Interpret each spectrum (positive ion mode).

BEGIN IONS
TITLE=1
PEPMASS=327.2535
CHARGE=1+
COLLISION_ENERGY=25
81.0704 52 C6H9+
89.0606 51
95.0863 49 C7H11+
109.1013 29 C8H13+
127.1122 46 C8H15O+
171.9290 31
327.2528 100 C19H35O4+ (precursor)
END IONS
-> The ion is C19H35O4+. Confidence 1.00. Eluted at 1276 s.

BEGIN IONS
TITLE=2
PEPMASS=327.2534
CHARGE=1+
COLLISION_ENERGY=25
80.9482 27
81.0706 46 C6H9+
89.0604 72
95.0857 58 C7H11+
97.1019 29 C7H13+
109.1018 52 C8H13+
164.9301 41
327.2532 100 C19H35O4+ (precursor)
END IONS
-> Best ion formula, uncertain: C19H35O4+. Confidence 0.51. Eluted at 1283 s.

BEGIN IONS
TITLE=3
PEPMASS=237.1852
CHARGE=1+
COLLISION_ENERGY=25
107.0859 42 C8H11+
109.1017 54 C8H13+
139.9344 35
237.1852 100 C15H25O2+ (precursor)
END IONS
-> The ion is C15H25O2+. Confidence 0.92. Eluted at 1260 s.

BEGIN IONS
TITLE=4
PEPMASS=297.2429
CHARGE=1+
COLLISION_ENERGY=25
81.0707 27 C6H9+
95.0865 36 C7H11+
109.1020 24 C8H13+
121.1018 17 C9H13+
138.9487 15
183.1752 15 C12H23O+
233.2272 18 C17H29+ (loss of CH2O2 + H2O)
243.2115 26 C18H27+ (loss of 3 H2O)
251.2382 16 C17H31O+ (loss of CH2O2)
261.2214 38
265.8714 14
278.2335 18
279.2339 100 C18H31O2+ (loss of H2O)
END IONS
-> The ion is C18H33O3+. Confidence 1.00. Eluted at 1261 s.

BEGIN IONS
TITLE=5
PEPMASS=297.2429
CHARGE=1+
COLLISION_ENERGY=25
81.0708 14 C6H9+
93.0704 16 C7H9+
95.0859 24 C7H11+
107.0856 16 C8H11+
109.1014 16 C8H13+
116.0180 11
121.1009 22 C9H13+
123.1172 17 C9H15+
210.8737 10
241.1830 13
243.2110 19 C18H27+ (loss of 3 H2O)
261.2214 21
279.2323 100 C18H31O2+ (loss of H2O)
297.2423 13 C18H33O3+ (precursor)
END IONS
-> The ion is C18H33O3+. Confidence 1.00. Eluted at 1268 s.

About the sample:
MS platform: Thermo Q Exactive Orbitrap
Method: positive ion mode
Run type: pooled QC
This injection: material: Renal cancer cells (RCC4); sample source: Renal cancer cells (RCC4) Factor Value[Ion; chromatography: Reversed phase; ACQUITY UPLC CSH C18 (150 x 2.1mm,1.7um)
Dataset: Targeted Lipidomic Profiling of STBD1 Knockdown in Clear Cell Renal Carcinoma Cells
